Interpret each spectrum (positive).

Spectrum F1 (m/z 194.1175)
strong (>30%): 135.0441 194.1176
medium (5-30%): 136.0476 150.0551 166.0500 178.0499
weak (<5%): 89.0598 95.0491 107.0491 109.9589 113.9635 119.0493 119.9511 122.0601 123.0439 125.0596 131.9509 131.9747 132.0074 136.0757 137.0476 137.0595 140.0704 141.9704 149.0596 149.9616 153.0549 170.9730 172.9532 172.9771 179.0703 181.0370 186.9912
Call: The ion is C11H16NO2+. Retention time: 0.7 min.
Fragment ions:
- m/z 107.0491 C7H7O+
- m/z 135.0441 C8H7O2+
- m/z 136.0757 C8H10NO+
- m/z 137.0595 C8H9O2+
- m/z 150.0551 C8H8NO2+
- m/z 194.1176 precursor

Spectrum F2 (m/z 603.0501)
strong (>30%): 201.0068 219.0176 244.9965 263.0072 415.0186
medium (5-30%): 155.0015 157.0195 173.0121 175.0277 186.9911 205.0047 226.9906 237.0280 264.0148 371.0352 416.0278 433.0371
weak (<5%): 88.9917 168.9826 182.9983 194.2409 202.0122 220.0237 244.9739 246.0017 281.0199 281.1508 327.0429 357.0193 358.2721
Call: No annotation. Retention time: 0.7 min.

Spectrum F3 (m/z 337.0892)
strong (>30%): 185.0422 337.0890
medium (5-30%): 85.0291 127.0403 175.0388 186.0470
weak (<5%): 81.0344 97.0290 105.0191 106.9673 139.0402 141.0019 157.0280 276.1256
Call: Ion formula probably C14H18NaO8+. Retention time: 0.7 min.
Fragment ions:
- m/z 85.0291 C4H5O2+
- m/z 175.0388 C10H7O3+
- m/z 185.0422 C6H10NaO5+
- m/z 337.0890 precursor

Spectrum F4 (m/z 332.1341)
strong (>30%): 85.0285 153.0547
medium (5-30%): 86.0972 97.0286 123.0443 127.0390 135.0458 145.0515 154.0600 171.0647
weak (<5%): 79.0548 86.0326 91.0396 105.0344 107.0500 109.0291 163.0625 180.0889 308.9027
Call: The ion is C14H22NO8+. Retention time: 0.7 min.
Fragment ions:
- m/z 85.0285 C4H5O2+
- m/z 97.0286 C5H5O2+
- m/z 123.0443 C7H7O2+
- m/z 127.0390 C6H7O3+
- m/z 153.0547 C8H9O3+
- m/z 171.0647 C8H11O4+

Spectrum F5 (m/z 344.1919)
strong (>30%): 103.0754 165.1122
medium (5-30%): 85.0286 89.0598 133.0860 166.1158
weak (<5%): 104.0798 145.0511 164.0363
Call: C13H30NO9+; most likely C13H26O9 as [M+NH4]+. No structure assigned. Class: Organooxygen compounds. Retention time: 0.6 min.
Fragment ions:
- m/z 85.0286 C4H5O2+
- m/z 89.0598 C4H9O2+
- m/z 103.0754 C5H11O2+
- m/z 133.0860 C6H13O3+
- m/z 165.1122 C7H17O4+
Chance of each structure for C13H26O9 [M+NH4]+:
- COCCOCCOCCOC1OC(CO)C(O)C(O)C1O (in silico) (20%)
- none of these (80%)

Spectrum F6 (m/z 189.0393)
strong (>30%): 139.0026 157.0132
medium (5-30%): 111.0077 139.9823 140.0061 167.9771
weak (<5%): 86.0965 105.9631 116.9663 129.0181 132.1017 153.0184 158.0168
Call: C7H9O6+; most likely C7H8O6 as [M+H]+. No structure assigned. Retention time: 0.7 min.
Fragment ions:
- m/z 111.0077 C5H3O3+
- m/z 157.0132 C6H5O5+
Chance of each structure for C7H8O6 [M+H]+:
- 2-(methoxycarbonylmethyl)but-2-enedioic acid, COC(=O)CC(=CC(=O)O)C(=O)O (21%)
- 3-(methoxycarbonyl)pent-2-enedioic acid, COC(=O)C(=CC(=O)O)CC(=O)O (10%)
- none of these (69%)

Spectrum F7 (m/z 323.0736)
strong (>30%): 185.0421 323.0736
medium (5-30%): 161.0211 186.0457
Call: C13H16NaO8+; most likely C13H16O8 as [M+Na]+. No structure assigned. Retention time: 0.7 min.
Fragment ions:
- m/z 161.0211 C7H6NaO3+
- m/z 185.0421 C6H10NaO5+
- m/z 323.0736 precursor
Chance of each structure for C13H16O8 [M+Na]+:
- 1-(4-Hydroxybenzoyl)glucose, O=C(OC1OC(CO)C(O)C(O)C1O)c1ccc(O)cc1 (4%)
- Benzoic acid + 1O, O-Hex, O=C(O)c1ccccc1OC1OC(CO)C(O)C(O)C1O (4%)
- glucosyl salicylate, O=C(OC1OC(CO)C(O)C(O)C1O)c1ccccc1O (3%)
- none of these (89%)

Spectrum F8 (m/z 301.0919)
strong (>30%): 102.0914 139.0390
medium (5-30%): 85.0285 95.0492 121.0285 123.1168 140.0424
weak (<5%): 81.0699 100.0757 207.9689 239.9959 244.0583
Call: C13H17O8+; most likely C13H16O8 as [M+H]+. No structure assigned. Class: Organooxygen compounds. Retention time: 0.7 min.
Fragment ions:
- m/z 85.0285 C4H5O2+
- m/z 95.0492 C6H7O+
- m/z 121.0285 C7H5O2+
- m/z 123.1168 C9H15+
- m/z 139.0390 C7H7O3+
Chance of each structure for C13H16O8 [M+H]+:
- Benzoic acid + 1O, O-Hex, O=C(O)c1ccc(OC2OC(CO)C(O)C(O)C2O)cc1 (10%)
- 1-(4-Hydroxybenzoyl)glucose, O=C(OC1OC(CO)C(O)C(O)C1O)c1ccc(O)cc1 (9%)
- none of these (81%)

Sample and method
Sample origin: Zea mays
Instrument: Q-Exactive
Study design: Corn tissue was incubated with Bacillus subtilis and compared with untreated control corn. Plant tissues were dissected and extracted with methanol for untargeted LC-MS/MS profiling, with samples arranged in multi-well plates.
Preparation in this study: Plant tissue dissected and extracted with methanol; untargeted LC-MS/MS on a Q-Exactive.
Material: corn plant tissue
Extract: methanol
Treatment: untreated control
Project: Corn-Bacillus Interaction V
Repository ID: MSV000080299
